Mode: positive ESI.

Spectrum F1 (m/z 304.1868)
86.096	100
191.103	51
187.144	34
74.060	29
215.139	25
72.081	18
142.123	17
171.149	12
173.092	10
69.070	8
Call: C13H26N3O5+; most likely C13H25N3O5 as [M+H]+. No structure assigned. Class: Polypeptides. RT 1.6 min.
Structure candidates for C13H25N3O5 [M+H]+, most likely first: Ile-Thr-Ala, CCC(C)C(N)C(=O)NC(C(=O)NC(C)C(=O)O)C(C)O, p=45%; Leu-Thr-Ala, CC(C)CC(N)C(=O)NC(C(=O)NC(C)C(=O)O)C(C)O, p=6%; something else, p=49%
Peaks: 215.139 C10H19N2O3+ (C3H7NO2 lost); 191.103 C7H15N2O4+; 187.144 C9H19N2O2+; 173.092 C7H13N2O3+; 171.149 C9H19N2O+; 142.123 C8H16NO+; 86.096 C5H12N+; 74.060 C3H8NO+; 72.081 C4H10N+; 69.070 C5H9+

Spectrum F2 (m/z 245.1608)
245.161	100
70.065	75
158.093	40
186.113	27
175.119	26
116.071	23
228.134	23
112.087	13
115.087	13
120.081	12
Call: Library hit: C4:0 N-Acyl Arginine; C10H20N4O3; [M+H]+; CCCC(=O)NC(CCCN=C(N)N)C(=O)O. RT 1.6 min.
Peaks: 245.161 C10H21N4O3+ (precursor); 228.134 C10H18N3O3+ (NH3 lost); 186.113 C9H16NO3+ (piece *CCCC(NC(=O)CCC)C(=O)O); 175.119 C6H15N4O2+ (piece *NC(CCCN=C(N)N)C(=O)O); 158.093 C6H12N3O2+ (piece *C(CCCN=C(N)N)C(=O)O); 120.081 C8H10N+; 116.071 C5H10NO2+; 115.087 C5H11N2O+; 112.087 C5H10N3+; 70.065 C4H8N+

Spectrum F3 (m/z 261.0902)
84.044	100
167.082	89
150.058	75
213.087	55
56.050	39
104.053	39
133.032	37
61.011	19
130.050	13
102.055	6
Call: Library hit: PyroGlu-Met; C10H16N2O4S; [M+H]+; CSCCC(NC(=O)C1CCC(=O)N1)C(=O)O. (Carboxylic acids and derivatives). RT 1.6 min.
Peaks: 213.087 C9H13N2O4+ (CH4S lost); 167.082 C8H11N2O2+ (C2H6O2S lost); 150.058 C5H12NO2S+ (piece *NC(CCSC)C(=O)O); 133.032 C5H9O2S+ (piece *C(CCSC)C(=O)O); 130.050 C5H8NO3+; 104.053 C4H10NS+; 102.055 C4H8NO2+; 84.044 C4H6NO+ (piece *C1CCC(=O)N1)

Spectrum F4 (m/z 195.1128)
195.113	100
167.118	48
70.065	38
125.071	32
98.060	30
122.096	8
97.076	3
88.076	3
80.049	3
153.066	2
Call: The ion is C10H15N2O2+. RT 1.6 min.
Peaks: 195.113 C10H15N2O2+ (precursor); 167.118 C9H15N2O+ (CO lost); 125.071 C6H9N2O+ (C4H6O lost); 122.096 C8H12N+ (C2H3NO2 lost); 98.060 C5H8NO+ (C5H7NO lost); 97.076 C5H9N2+ (C5H6O2 lost); 88.076 C4H10NO+; 80.049 C5H6N+; 70.065 C4H8N+

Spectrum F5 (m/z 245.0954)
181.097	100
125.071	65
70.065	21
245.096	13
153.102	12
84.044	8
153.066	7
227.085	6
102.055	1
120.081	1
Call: C10H17N2O3S+; most likely C10H16N2O3S as [M+H]+. No structure assigned. RT 1.7 min.
Structure candidates for C10H16N2O3S [M+H]+, most likely first: Cyclo(L-Pro-OMet), C[S+]([O-])CCC1NC(=O)C2CCCN2C1=O, p=49%; something else, p=51%
Peaks: 245.096 C10H17N2O3S+ (precursor); 227.085 C10H15N2O2S+ (H2O lost); 181.097 C9H13N2O2+ (CH4OS lost); 153.102 C8H13N2O+ (C2H4O2S lost); 153.066 C7H9N2O2+ (C3H8OS lost); 125.071 C6H9N2O+; 84.044 C4H6NO+; 70.065 C4H8N+

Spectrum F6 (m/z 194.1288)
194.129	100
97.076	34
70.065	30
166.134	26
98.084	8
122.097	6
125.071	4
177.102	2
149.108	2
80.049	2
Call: The ion is C10H16N3O+. RT 1.7 min.
Peaks: 194.129 C10H16N3O+ (precursor); 177.102 C10H13N2O+ (NH3 lost); 166.134 C9H16N3+ (CO lost); 149.108 C9H13N2+ (CH3NO lost); 125.071 C6H9N2O+ (C4H7N lost); 122.097 C8H12N+ (C2H4N2O lost); 97.076 C5H9N2+ (C5H7NO lost); 80.049 C5H6N+; 70.065 C4H8N+

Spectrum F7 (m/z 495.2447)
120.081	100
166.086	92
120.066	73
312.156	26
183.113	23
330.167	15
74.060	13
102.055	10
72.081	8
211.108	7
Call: C23H35N4O8+; most likely C23H34N4O8 as [M+H]+. No structure assigned. RT 1.7 min.
Peaks: 330.167 C16H26O7+•; 312.156 C16H24O6+•; 211.108 C10H15N2O3+; 183.113 C9H15N2O2+; 166.086 C9H12NO2+; 120.081 C8H10N+; 120.066 C4H10NO3+; 102.055 C4H8NO2+; 74.060 C3H8NO+; 72.081 C4H10N+

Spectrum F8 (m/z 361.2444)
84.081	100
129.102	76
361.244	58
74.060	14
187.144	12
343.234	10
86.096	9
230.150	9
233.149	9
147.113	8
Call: C16H33N4O5+; most likely C16H32N4O5 as [M+H]+. No structure assigned. Class: Polypeptides. RT 1.7 min.
Structure candidates for C16H32N4O5 [M+H]+, most likely first: Thr-Lys-Leu, CC(C)CC(NC(=O)C(CCCCN)NC(=O)C(N)C(C)O)C(=O)O, p=27%; Thr-Lys-Ile, CCC(C)C(NC(=O)C(CCCCN)NC(=O)C(N)C(C)O)C(=O)O, p=5%; something else, p=68%
Peaks: 361.244 C16H33N4O5+ (precursor); 343.234 C16H31N4O4+ (H2O lost); 233.149 C10H21N2O4+; 230.150 C10H20N3O3+; 187.144 C9H19N2O2+; 147.113 C6H15N2O2+; 129.102 C6H13N2O+; 86.096 C5H12N+; 84.081 C5H10N+; 74.060 C3H8NO+

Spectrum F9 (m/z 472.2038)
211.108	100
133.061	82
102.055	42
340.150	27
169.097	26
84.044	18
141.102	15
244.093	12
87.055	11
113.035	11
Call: C19H30N5O9+; most likely C19H29N5O9 as [M+H]+. No structure assigned. Class: Carboxylic acids and derivatives. RT 1.7 min.
Peaks: 340.150 C15H22N3O6+; 244.093 C9H14N3O5+; 211.108 C10H15N2O3+; 169.097 C8H13N2O2+; 141.102 C7H13N2O+; 133.061 C4H9N2O3+; 113.035 C4H5N2O2+; 102.055 C4H8NO2+; 87.055 C3H7N2O+; 84.044 C4H6NO+

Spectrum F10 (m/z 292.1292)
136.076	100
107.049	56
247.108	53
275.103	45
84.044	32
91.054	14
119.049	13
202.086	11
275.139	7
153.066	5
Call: The ion is C14H18N3O4+. Class: Carboxylic acids and derivatives. RT 1.7 min.
Structure candidates for C14H17N3O4 [M+H]+, most likely first: NC(=O)CCC1NC(=O)C(Cc2ccc(O)cc2)NC1=O (in silico), p=12%; something else, p=88%
Peaks: 275.103 C14H15N2O4+ (NH3 lost); 247.108 C13H15N2O3+ (CH3NO lost); 202.086 C12H12NO2+ (C2H6N2O2 lost); 153.066 C7H9N2O2+; 136.076 C8H10NO+; 119.049 C8H7O+; 107.049 C7H7O+; 91.054 C7H7+; 84.044 C4H6NO+

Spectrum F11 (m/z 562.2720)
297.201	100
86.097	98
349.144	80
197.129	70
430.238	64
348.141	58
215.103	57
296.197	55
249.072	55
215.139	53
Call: C23H40N5O11+; most likely C23H39N5O11 as [M+H]+. No structure assigned. Class: Carboxylic acids and derivatives. RT 1.8 min.
Peaks: 430.238 C16H36N3O10+; 348.141 C15H24O9+•; 296.197 C15H26N3O3+; 249.072 C8H13N2O7+; 215.139 C10H19N2O3+; 215.103 C9H15N2O4+; 197.129 C10H17N2O2+; 86.097 C5H12N+

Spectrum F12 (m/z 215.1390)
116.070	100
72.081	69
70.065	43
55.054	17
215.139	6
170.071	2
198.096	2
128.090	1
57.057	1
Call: The ion is C10H19N2O3+. RT 1.8 min.
Peaks: 215.139 C10H19N2O3+ (precursor); 116.070 C5H10NO2+ (C5H9NO lost); 72.081 C4H10N+; 70.065 C4H8N+; 55.054 C4H7+

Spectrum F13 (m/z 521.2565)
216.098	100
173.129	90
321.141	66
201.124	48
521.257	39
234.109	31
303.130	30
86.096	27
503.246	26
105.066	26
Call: C20H37N6O10+; most likely C20H36N6O10 as [M+H]+. No structure assigned. Class: Polypeptides. RT 1.8 min.
Peaks: 521.257 C20H37N6O10+ (precursor); 503.246 C20H35N6O9+ (H2O lost); 321.141 C11H21N4O7+; 303.130 C11H19N4O6+; 234.109 C8H16N3O5+; 216.098 C8H14N3O4+; 201.124 C9H17N2O3+; 173.129 C8H17N2O2+; 105.066 C3H9N2O2+; 86.096 C5H12N+

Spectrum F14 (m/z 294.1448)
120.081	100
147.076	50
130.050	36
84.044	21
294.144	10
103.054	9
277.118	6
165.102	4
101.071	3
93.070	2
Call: Tentative: Phe-Gln (C14H19N3O4, [M+H]+), NC(Cc1ccccc1)C(=O)NC(CCC(N)=O)C(=O)O, or a close isomer. Compound class: Organic acids and derivatives / Carboxylic acids and derivatives. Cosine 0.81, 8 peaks. RT 1.8 min.
Peaks: 294.144 C14H20N3O4+ (precursor); 277.118 C14H17N2O4+ (NH3 lost); 165.102 C9H13N2O+; 147.076 C5H11N2O3+; 130.050 C5H8NO3+; 120.081 C8H10N+; 101.071 C4H9N2O+; 84.044 C4H6NO+

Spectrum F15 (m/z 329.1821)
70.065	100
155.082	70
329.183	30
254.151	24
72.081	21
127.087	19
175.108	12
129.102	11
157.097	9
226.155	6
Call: C14H25N4O5+; most likely C14H24N4O5 as [M+H]+. No structure assigned. Class: Polypeptides. RT 1.8 min.
Structure candidates for C14H24N4O5 [M+H]+, most likely first: CC(C)C(NC(=O)CNC(=O)C1CCCN1)C(=O)NCC(=O)O (in silico), p=22%; something else, p=78%
Peaks: 329.183 C14H25N4O5+ (precursor); 226.155 C11H20N3O2+; 175.108 C7H15N2O3+; 157.097 C7H13N2O2+; 155.082 C7H11N2O2+; 129.102 C6H13N2O+; 127.087 C6H11N2O+; 72.081 C4H10N+; 70.065 C4H8N+

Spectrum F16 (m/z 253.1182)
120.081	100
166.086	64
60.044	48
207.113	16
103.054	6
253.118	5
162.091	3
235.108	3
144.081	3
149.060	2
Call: Tentative: Ser-phe (C12H16N2O4, [M+H]+), NC(CO)C(=O)NC(Cc1ccccc1)C(=O)O, or a close isomer. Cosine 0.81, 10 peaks. RT 1.8 min.
Peaks: 253.118 C12H17N2O4+ (precursor); 235.108 C12H15N2O3+ (H2O lost); 207.113 C11H15N2O2+ (CH2O2 lost); 166.086 C9H12NO2+ (C3H5NO2 lost); 162.091 C10H12NO+ (C2H5NO3 lost); 149.060 C9H9O2+; 144.081 C10H10N+; 120.081 C8H10N+; 60.044 C2H6NO+

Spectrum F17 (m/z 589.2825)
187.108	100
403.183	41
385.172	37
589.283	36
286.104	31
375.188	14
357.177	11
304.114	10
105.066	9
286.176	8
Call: C24H41N6O11+; most likely C24H40N6O11 as [M+H]+. No structure assigned. Class: Carboxylic acids and derivatives. RT 1.8 min.
Structure candidates for C24H40N6O11 [M+H]+, most likely first: CC(NC(=O)C1CCCN1C(=O)C(NC(=O)C(NC(=O)C(CC(=O)O)NC(=O)C(N)CO)C(C)O)C(C)C)C(=O)O (in silico), p=11%; something else, p=89%
Peaks: 589.283 C24H41N6O11+ (precursor); 403.183 C16H27N4O8+; 385.172 C16H25N4O7+; 375.188 C15H27N4O7+; 357.177 C15H25N4O6+; 304.114 C11H18N3O7+; 286.176 C13H24N3O4+; 286.104 C11H16N3O6+; 187.108 C8H15N2O3+; 105.066 C3H9N2O2+

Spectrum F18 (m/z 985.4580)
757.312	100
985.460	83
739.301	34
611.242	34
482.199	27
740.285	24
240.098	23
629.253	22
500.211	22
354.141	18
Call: Unassigned. RT 1.9 min.

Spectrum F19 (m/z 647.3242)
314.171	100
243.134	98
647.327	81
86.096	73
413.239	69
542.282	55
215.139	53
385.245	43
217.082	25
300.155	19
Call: C27H47N6O12+; most likely C27H46N6O12 as [M+H]+. No structure assigned. Class: Carboxylic acids and derivatives. RT 1.9 min.
Peaks: 647.327 C27H47N6O12+ (precursor); 542.282 C24H40N5O9+; 413.239 C19H33N4O6+; 385.245 C18H33N4O5+; 314.171 C14H24N3O5+; 300.155 C13H22N3O5+; 243.134 C11H19N2O4+; 217.082 C8H13N2O5+; 215.139 C10H19N2O3+; 86.096 C5H12N+

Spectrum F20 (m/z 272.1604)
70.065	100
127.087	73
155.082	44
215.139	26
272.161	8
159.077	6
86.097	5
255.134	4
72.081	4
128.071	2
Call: C12H22N3O4+; most likely C12H21N3O4 as [M+H]+. No structure assigned. RT 1.9 min.
Structure candidates for C12H21N3O4 [M+H]+, most likely first: Gly-Pro-Val, CC(C)C(NC(=O)C1CCCN1C(=O)CN)C(=O)O, p=55%; something else, p=45%
Peaks: 272.161 C12H22N3O4+ (precursor); 215.139 C10H19N2O3+ (C2H3NO lost); 159.077 C6H11N2O3+; 155.082 C7H11N2O2+; 127.087 C6H11N2O+; 86.097 C5H12N+; 70.065 C4H8N+

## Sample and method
Species: Bifidobacterium longum
Acquired on: Orbitrap Fusion Lumos
Preparation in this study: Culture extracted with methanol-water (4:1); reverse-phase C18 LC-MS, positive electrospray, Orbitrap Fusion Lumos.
Extract: methanol-water (4:1)
Material: culture
Time: 8 hours
Method: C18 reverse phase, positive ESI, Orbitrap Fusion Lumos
Treatment: cholic acid and deoxycholic acid without GR-7
Project: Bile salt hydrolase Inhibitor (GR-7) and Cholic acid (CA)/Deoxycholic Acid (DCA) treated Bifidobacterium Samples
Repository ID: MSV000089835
